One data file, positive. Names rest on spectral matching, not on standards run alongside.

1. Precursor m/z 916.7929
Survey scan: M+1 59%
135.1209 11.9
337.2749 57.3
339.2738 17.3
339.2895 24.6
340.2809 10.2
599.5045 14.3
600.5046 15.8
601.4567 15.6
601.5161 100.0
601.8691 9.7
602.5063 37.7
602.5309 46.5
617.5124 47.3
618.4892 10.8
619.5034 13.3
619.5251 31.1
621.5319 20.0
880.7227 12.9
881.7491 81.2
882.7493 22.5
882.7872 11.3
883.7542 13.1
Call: Composition C57H106NO7+; not identified further. (p = 0.94). Retention time: 6.9 min. CE 20.
Assigned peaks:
- 337.2749 = C21H37O3+
- 339.2895 = C21H39O3+
- 599.5045 = C39H67O4+
- 601.5161 = C39H69O4+
- 602.5309 = C39H70O4+•
- 617.5124 = C39H69O5+
- 618.4892 = C38H66O6+•
- 621.5319 = C38H71NO5+•
- 882.7493 = C56H100NO6+ loss of CH6O

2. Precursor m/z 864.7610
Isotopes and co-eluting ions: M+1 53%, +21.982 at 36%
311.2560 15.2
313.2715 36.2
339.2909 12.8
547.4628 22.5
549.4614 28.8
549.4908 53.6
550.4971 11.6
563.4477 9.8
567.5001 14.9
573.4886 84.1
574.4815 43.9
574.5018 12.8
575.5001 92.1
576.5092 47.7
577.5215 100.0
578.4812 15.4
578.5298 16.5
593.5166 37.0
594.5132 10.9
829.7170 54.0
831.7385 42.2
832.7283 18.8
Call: Composition C53H102NO7+; not identified further. (p = 0.98). Retention time: 6.9 min. CE 20.
Assigned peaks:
- 311.2560 = C19H35O3+
- 339.2909 = C21H39O3+
- 547.4628 = C34H61NO4+•
- 549.4908 = C35H65O4+
- 567.5001 = C35H67O5+
- 574.5018 = C33H68NO6+
- 575.5001 = C37H67O4+
- 576.5092 = C37H68O4+•
- 577.5215 = C37H69O4+
- 578.4812 = C35H64NO5+
- 593.5166 = C37H69O5+
- 594.5132 = C36H68NO5+

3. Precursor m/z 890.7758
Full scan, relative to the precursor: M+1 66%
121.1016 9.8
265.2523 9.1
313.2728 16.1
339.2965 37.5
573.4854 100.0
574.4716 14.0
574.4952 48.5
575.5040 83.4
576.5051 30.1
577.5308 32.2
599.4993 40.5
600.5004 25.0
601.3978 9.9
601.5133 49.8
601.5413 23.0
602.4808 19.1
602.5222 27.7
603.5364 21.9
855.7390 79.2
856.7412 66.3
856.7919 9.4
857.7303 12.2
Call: Composition C55H104NO7+; not identified further. Likely class: Glycerolipids. (p = 0.98). Retention time: 6.9 min. CE 20.
Assigned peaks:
- 265.2523 = C18H33O+
- 313.2728 = C19H37O3+
- 573.4854 = C37H65O4+
- 574.4716 = C32H64NO7+
- 574.4952 = C37H66O4+•
- 575.5040 = C37H67O4+
- 601.5413 = C36H73O6+
- 603.5364 = C39H71O4+
- 855.7390 = C55H99O6+ loss of H2O + NH3
- 856.7412 = C54H98NO6+ loss of CH6O

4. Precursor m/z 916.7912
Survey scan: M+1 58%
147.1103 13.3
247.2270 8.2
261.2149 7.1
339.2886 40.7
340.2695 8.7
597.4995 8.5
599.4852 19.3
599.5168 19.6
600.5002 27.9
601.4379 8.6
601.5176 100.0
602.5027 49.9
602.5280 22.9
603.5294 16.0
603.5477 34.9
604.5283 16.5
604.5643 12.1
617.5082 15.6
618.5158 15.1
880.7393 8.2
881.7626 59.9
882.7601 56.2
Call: Composition C57H106NO7+; not identified further. Likely class: Glycerolipids. (p = 0.94). Retention time: 6.9 min. CE 20.
Assigned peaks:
- 247.2270 = C14H31O3+
- 339.2886 = C21H39O3+
- 599.4852 = C35H67O7+
- 600.5002 = C38H66NO4+
- 601.5176 = C39H69O4+
- 602.5027 = C34H68NO7+
- 602.5280 = C39H70O4+•
- 604.5283 = C38H70NO4+
- 604.5643 = C39H74NO3+
- 881.7626 = C57H101O6+ loss of H2O + NH3
- 882.7601 = C56H100NO6+ loss of CH6O

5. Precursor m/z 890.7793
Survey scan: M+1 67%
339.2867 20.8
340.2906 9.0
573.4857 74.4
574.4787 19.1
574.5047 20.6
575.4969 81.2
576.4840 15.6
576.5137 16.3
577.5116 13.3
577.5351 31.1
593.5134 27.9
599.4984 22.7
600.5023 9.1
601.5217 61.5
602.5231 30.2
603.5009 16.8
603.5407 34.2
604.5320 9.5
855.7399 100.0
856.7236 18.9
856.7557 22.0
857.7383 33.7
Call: Composition C55H104NO7+; not identified further. Likely class: Glycerolipids. (p = 0.98). Retention time: 7.0 min. CE 20.
Assigned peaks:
- 573.4857 = C37H65O4+
- 574.5047 = C33H68NO6+
- 576.4840 = C32H66NO7+
- 576.5137 = C37H68O4+•
- 593.5134 = C37H69O5+
- 601.5217 = C39H69O4+
- 603.5009 = C38H67O5+
- 604.5320 = C38H70NO4+
- 855.7399 = C55H99O6+ loss of H2O + NH3
- 856.7557 = C55H100O6+•

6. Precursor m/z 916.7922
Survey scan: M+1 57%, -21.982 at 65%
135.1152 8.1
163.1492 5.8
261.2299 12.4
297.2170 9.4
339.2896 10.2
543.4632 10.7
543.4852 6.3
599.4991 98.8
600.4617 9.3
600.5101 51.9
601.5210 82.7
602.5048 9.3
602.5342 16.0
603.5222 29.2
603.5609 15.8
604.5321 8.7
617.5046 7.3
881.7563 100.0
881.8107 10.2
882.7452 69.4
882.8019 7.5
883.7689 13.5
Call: Composition C57H106NO7+; not identified further. Likely class: Glycerolipids. (p = 0.96). Retention time: 7.0 min. CE 20.
Assigned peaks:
- 163.1492 = C12H19+
- 339.2896 = C21H39O3+
- 543.4632 = C32H63O6+
- 600.5101 = C39H68O4+•
- 601.5210 = C39H69O4+
- 602.5342 = C35H72NO6+
- 603.5609 = C39H73NO3+•
- 604.5321 = C38H70NO4+
- 881.7563 = C57H101O6+ loss of H2O + NH3

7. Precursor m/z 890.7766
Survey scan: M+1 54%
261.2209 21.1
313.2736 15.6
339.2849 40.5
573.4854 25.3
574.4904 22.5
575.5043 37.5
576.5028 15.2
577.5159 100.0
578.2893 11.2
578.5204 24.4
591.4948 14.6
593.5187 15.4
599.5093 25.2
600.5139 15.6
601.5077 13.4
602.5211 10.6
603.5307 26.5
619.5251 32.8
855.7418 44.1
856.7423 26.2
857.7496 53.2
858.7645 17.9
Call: Composition C55H104NO7+; not identified further. Likely class: Glycerolipids. (p = 0.98). Retention time: 7.1 min. CE 20.
Assigned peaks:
- 261.2209 = C18H29O+
- 313.2736 = C19H37O3+
- 573.4854 = C37H65O4+
- 575.5043 = C37H67O4+
- 577.5159 = C37H69O4+
- 591.4948 = C37H67O5+
- 600.5139 = C39H68O4+•
- 603.5307 = C39H71O4+
- 855.7418 = C55H99O6+ loss of H2O + NH3
- 856.7423 = C54H98NO6+ loss of CH6O
- 857.7496 = C54H99NO6+•

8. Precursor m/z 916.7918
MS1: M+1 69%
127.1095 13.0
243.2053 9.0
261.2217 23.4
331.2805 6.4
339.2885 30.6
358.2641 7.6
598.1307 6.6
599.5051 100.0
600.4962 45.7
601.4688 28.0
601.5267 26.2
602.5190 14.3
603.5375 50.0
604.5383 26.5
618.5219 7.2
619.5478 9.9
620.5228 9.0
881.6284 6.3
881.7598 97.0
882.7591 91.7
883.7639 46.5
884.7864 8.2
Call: Composition C57H106NO7+; not identified further. Likely class: Glycerolipids. (p = 1.00). Retention time: 7.1 min. CE 20.
Assigned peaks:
- 261.2217 = C18H29O+
- 339.2885 = C21H39O3+
- 599.5051 = C39H67O4+
- 601.4688 = C37H63NO5+•
- 603.5375 = C39H71O4+
- 619.5478 = C36H75O7+
- 620.5228 = C38H70NO5+
- 881.7598 = C57H101O6+ loss of H2O + NH3
- 882.7591 = C56H100NO6+ loss of CH6O
- 883.7639 = C56H101NO6+•

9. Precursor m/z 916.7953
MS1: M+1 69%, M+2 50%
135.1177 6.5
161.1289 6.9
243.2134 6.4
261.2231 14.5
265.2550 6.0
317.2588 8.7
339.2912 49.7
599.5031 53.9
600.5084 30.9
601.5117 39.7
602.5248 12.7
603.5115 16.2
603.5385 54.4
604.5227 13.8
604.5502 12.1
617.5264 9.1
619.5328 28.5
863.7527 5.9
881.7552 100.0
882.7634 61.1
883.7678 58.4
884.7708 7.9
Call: Composition C57H106NO7+; not identified further. Likely class: Glycerolipids. (p = 0.95). Retention time: 7.1 min. CE 20.
Assigned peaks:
- 339.2912 = C21H39O3+
- 599.5031 = C39H67O4+
- 600.5084 = C39H68O4+•
- 602.5248 = C39H70O4+•
- 603.5385 = C39H71O4+
- 604.5502 = C35H74NO6+
- 619.5328 = C39H71O5+
- 863.7527 = C57H99O5+ loss of 2 H2O + NH3
- 881.7552 = C57H101O6+ loss of H2O + NH3
- 882.7634 = C57H102O6+•
- 883.7678 = C56H101NO6+•

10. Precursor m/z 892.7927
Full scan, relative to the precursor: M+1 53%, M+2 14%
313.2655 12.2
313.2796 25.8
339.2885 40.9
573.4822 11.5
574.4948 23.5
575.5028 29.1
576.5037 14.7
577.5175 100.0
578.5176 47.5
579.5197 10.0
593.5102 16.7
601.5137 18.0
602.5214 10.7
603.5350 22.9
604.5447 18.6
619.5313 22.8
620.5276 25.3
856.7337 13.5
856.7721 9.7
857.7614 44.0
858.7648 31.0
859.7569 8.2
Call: Composition C55H106NO7+; not identified further. Likely class: Glycerolipids. (p = 0.98). Retention time: 7.1 min. CE 20.
Assigned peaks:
- 339.2885 = C21H39O3+
- 574.4948 = C37H66O4+•
- 575.5028 = C37H67O4+
- 577.5175 = C37H69O4+
- 578.5176 = C36H68NO4+
- 593.5102 = C37H69O5+
- 603.5350 = C39H71O4+
- 604.5447 = C39H72O4+•
- 619.5313 = C39H71O5+
- 620.5276 = C38H70NO5+
- 856.7721 = C55H102NO5+ loss of 2 H2O
- 857.7614 = C55H101O6+ loss of H2O + NH3
- 858.7648 = C55H102O6+•

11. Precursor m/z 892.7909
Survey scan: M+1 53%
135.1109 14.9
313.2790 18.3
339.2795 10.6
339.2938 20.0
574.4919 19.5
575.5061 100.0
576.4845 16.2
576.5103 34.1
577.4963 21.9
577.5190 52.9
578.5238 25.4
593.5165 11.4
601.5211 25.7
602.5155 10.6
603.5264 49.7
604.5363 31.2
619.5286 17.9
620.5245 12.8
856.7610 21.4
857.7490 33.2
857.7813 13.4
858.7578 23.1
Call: Composition C55H106NO7+; not identified further. Likely class: Glycerolipids. (p = 0.97). Retention time: 7.2 min. CE 20.
Assigned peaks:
- 339.2938 = C24H37N+•
- 574.4919 = C37H66O4+•
- 575.5061 = C37H67O4+
- 576.4845 = C32H66NO7+
- 577.5190 = C37H69O4+
- 593.5165 = C37H69O5+
- 619.5286 = C39H71O5+
- 620.5245 = C38H70NO5+
- 857.7813 = C55H103NO5+•
- 858.7578 = C54H100NO6+ loss of CH6O

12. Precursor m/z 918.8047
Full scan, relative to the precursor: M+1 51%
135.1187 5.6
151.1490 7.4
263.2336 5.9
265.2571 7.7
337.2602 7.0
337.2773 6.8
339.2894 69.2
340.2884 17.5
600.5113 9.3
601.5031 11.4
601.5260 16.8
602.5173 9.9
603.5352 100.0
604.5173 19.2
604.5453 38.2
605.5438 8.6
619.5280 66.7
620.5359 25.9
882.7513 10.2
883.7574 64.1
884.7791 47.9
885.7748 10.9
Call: Composition C57H108NO7+; not identified further. (p = 0.98). Retention time: 7.2 min. CE 20.
Assigned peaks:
- 151.1490 = C11H19+
- 337.2602 = C17H37O6+
- 339.2894 = C21H39O3+
- 601.5031 = C35H69O7+
- 602.5173 = C38H68NO4+
- 603.5352 = C39H71O4+
- 604.5173 = C34H70NO7+
- 604.5453 = C39H72O4+•
- 619.5280 = C39H71O5+
- 620.5359 = C39H72O5+•
- 884.7791 = C57H104O6+•
- 885.7748 = C56H103NO6+•

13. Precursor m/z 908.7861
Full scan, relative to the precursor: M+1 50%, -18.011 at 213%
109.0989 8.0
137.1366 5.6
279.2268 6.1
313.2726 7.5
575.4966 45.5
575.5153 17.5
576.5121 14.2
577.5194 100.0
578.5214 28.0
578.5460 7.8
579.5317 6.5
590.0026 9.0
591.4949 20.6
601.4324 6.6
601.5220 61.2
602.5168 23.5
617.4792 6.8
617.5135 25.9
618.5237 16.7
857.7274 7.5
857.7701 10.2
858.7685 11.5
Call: Tentative: TG 52:2;O2 (C55H102O8, [M+NH4]+). Sum composition; the individual chains are not resolved. Retention time: 7.2 min. CE 20.
Assigned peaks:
- 313.2726 = C19H37O3+
- 576.5121 = C37H68O4+•
- 577.5194 = C37H69O4+
- 579.5317 = C37H71O4+
- 618.5237 = C39H70O5+•

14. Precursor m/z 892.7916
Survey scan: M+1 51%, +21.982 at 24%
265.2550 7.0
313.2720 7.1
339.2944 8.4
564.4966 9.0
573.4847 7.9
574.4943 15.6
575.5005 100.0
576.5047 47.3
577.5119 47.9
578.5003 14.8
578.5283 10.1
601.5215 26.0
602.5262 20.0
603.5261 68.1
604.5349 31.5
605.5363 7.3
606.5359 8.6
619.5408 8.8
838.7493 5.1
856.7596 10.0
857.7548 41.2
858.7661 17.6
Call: Composition C55H106NO7+; not identified further. (p = 1.00). Retention time: 7.2 min. CE 20.
Assigned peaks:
- 313.2720 = C19H37O3+
- 564.4966 = C35H66NO4+
- 574.4943 = C37H66O4+•
- 575.5005 = C37H67O4+
- 578.5003 = C32H68NO7+
- 602.5262 = C39H70O4+•
- 603.5261 = C38H69NO4+•
- 838.7493 = C51H100NO7+ loss of C4H6
- 857.7548 = C55H101O6+ loss of H2O + NH3
- 858.7661 = C55H102O6+•

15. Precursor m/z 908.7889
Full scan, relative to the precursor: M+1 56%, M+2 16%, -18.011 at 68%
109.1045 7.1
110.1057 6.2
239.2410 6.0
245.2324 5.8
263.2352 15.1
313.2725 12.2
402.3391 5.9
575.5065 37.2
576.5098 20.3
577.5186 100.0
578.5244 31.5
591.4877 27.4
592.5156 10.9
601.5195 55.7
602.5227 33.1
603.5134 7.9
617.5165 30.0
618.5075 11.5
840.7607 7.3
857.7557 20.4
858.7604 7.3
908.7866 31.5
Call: Composition C55H106NO8+; not identified further. (p = 0.98). Retention time: 7.2 min. CE 20.
Assigned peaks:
- 313.2725 = C19H37O3+
- 402.3391 = C26H44NO2+
- 575.5065 = C37H67O4+
- 576.5098 = C37H68O4+•
- 577.5186 = C37H69O4+
- 591.4877 = C36H65NO5+•
- 592.5156 = C33H70NO7+
- 840.7607 = C51H102NO7+ loss of C4H4O
- 908.7866 = C55H106NO8+ precursor

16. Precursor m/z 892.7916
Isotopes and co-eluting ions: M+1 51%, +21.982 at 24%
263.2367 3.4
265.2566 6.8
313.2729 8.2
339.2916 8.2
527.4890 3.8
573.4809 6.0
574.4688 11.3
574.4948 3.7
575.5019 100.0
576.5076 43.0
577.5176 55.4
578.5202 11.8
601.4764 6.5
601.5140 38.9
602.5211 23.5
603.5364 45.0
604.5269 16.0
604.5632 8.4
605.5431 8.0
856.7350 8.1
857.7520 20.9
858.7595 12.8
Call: Composition C55H106NO7+; not identified further. Likely class: Glycerolipids. (p = 1.00). Retention time: 7.2 min. CE 20.
Assigned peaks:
- 313.2729 = C19H37O3+
- 574.4688 = C32H64NO7+
- 575.5019 = C37H67O4+
- 577.5176 = C37H69O4+
- 603.5364 = C39H71O4+
- 604.5632 = C39H74NO3+
- 858.7595 = C54H100NO6+ loss of CH6O

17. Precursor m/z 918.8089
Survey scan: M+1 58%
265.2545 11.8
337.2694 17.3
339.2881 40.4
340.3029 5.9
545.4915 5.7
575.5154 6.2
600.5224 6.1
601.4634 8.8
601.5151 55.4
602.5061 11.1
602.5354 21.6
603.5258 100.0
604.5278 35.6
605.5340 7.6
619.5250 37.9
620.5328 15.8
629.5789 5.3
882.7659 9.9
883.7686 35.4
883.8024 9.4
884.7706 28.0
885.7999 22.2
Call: Composition C57H108NO7+; not identified further. Likely class: Glycerolipids. (p = 0.98). Retention time: 7.2 min. CE 20.
Assigned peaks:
- 339.2881 = C21H39O3+
- 545.4915 = C36H65O3+
- 600.5224 = C35H70NO6+
- 601.5151 = C39H69O4+
- 602.5354 = C35H72NO6+
- 603.5258 = C38H69NO4+•
- 884.7706 = C56H102NO6+ loss of CH6O

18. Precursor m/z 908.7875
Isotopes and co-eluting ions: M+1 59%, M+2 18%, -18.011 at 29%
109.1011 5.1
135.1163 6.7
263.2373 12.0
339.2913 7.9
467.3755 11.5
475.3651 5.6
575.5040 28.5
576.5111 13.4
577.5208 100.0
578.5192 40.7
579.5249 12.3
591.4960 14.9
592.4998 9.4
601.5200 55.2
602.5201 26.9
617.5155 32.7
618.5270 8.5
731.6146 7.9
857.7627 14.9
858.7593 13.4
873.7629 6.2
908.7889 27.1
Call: [M+NH4]+ of C55H102O8. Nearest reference: TG 52:2;O2; the fit is partial. Sum composition; the individual chains are not resolved. Class: triacylglycerol. Retention time: 7.2 min. CE 20.
Assigned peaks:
- 109.1011 = C8H13+
- 263.2373 = C18H31O+
- 575.5040 = C37H67O4+
- 576.5111 = C37H68O4+•
- 577.5208 = C37H69O4+
- 618.5270 = C35H72NO7+
- 908.7889 = C55H106NO8+ precursor

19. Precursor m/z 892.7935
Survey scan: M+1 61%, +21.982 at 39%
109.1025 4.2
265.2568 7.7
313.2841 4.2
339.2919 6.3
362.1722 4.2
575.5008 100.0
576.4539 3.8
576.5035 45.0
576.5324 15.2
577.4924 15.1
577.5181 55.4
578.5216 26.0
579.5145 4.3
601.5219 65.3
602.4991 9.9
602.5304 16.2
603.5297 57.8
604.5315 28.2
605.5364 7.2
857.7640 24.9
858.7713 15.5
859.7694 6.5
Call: Composition C55H106NO7+; not identified further. (p = 1.00). Retention time: 7.2 min. CE 20.
Assigned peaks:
- 575.5008 = C37H67O4+
- 576.5324 = C37H70NO3+
- 577.5181 = C37H69O4+
- 602.4991 = C34H68NO7+
- 602.5304 = C39H70O4+•
- 857.7640 = C55H101O6+ loss of H2O + NH3
- 858.7713 = C55H102O6+•

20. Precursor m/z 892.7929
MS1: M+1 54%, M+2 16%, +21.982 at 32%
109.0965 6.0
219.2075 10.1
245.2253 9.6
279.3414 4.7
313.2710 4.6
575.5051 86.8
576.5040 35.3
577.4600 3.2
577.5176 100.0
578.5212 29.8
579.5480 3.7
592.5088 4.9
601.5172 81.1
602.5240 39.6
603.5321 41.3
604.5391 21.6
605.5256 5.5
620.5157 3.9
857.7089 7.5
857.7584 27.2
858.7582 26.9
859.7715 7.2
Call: Composition C55H106NO7+; not identified further. Likely class: Glycerolipids. (p = 1.00). Retention time: 7.2 min. CE 20.
Assigned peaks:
- 245.2253 = C18H29+
- 575.5051 = C37H67O4+
- 577.5176 = C37H69O4+
- 602.5240 = C39H70O4+•
- 603.5321 = C39H71O4+
- 604.5391 = C39H72O4+•
- 857.7584 = C55H101O6+ loss of H2O + NH3
- 858.7582 = C54H100NO6+ loss of CH6O

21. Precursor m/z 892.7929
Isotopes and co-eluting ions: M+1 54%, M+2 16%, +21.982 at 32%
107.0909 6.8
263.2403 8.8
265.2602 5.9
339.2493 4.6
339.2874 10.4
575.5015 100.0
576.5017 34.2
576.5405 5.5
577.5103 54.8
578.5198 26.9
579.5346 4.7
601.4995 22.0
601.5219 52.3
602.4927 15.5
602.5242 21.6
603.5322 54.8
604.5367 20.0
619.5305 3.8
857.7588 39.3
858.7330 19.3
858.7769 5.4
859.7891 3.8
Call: Composition C55H106NO7+; not identified further. Likely class: Glycerolipids. (p = 1.00). Retention time: 7.3 min. CE 20.
Assigned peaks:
- 339.2874 = C21H39O3+
- 575.5015 = C37H67O4+
- 576.5017 = C36H66NO4+
- 577.5103 = C36H67NO4+•
- 579.5346 = C37H71O4+
- 603.5322 = C39H71O4+
- 857.7588 = C55H101O6+ loss of H2O + NH3

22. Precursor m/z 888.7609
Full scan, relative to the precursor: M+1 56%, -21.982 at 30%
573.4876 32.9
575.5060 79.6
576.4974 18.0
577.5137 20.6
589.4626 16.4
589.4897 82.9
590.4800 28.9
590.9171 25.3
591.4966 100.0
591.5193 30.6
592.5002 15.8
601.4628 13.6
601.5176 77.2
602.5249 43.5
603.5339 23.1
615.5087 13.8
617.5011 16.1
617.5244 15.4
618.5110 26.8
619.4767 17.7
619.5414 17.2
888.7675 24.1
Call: Composition C53H103NNaO7+; not identified further. Another ion of the same compound would help confirm this. (p = 0.94). Retention time: 7.3 min. CE 20.
Assigned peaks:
- 573.4876 = C35H66NaO4+
- 575.5060 = C37H67O4+
- 577.5137 = C35H70NaO4+
- 591.5193 = C34H71O7+
- 601.5176 = C37H70NaO4+
- 618.5110 = C36H69NNaO5+
- 888.7675 = C53H103NNaO7+ precursor

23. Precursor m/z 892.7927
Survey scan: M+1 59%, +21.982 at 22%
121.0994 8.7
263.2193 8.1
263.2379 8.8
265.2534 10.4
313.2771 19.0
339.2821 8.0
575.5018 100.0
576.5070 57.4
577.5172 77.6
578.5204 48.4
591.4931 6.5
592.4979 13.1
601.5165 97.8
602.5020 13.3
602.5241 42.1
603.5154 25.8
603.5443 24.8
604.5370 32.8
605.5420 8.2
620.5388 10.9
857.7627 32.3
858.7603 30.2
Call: Composition C55H106NO7+; not identified further. Likely class: Glycerolipids. (p = 1.00). Retention time: 7.3 min. CE 20.
Assigned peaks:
- 263.2379 = C18H31O+
- 265.2534 = C18H33O+
- 313.2771 = C22H35N+•
- 575.5018 = C37H67O4+
- 577.5172 = C37H69O4+
- 602.5020 = C34H68NO7+
- 602.5241 = C39H70O4+•
- 620.5388 = C39H72O5+•
- 857.7627 = C55H101O6+ loss of H2O + NH3
- 858.7603 = C54H100NO6+ loss of CH6O

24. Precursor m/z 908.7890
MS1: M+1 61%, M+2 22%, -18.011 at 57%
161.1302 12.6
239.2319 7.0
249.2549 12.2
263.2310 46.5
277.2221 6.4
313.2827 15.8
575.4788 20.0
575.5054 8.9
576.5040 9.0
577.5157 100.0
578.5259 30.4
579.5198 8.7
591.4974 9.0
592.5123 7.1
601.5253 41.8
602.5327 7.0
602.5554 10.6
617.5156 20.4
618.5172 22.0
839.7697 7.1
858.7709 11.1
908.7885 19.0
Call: Composition C55H106NO8+; not identified further. (p = 0.90). Retention time: 7.3 min. CE 20.
Assigned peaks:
- 575.5054 = C37H67O4+
- 577.5157 = C37H69O4+
- 591.4974 = C37H67O5+
- 592.5123 = C33H70NO7+
- 602.5327 = C35H72NO6+
- 839.7697 = C52H103O7+ loss of C3H3NO
- 858.7709 = C51H104NO8+ loss of C4H2
- 908.7885 = C55H106NO8+ precursor

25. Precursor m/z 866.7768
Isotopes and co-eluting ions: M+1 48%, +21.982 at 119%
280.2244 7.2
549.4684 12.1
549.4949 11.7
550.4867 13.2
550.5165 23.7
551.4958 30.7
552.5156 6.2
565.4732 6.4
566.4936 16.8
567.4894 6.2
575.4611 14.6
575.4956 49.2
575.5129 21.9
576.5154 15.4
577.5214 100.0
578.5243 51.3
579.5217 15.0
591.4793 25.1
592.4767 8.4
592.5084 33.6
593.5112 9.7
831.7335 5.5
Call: Composition C53H104NO7+; not identified further. Likely class: Glycerolipids. (p = 0.98). Retention time: 7.3 min. CE 20.
Assigned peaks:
- 550.4867 = C34H64NO4+
- 550.5165 = C35H68NO3+
- 577.5214 = C37H69O4+
- 592.5084 = C37H68O5+•

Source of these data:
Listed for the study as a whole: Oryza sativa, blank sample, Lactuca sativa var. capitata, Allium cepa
Instrument: Waters Xevo G2 Q-Tof
Sample metadata: organism: Persea americana; tissue: fruit storage parenchyma(fruit flesh)
Data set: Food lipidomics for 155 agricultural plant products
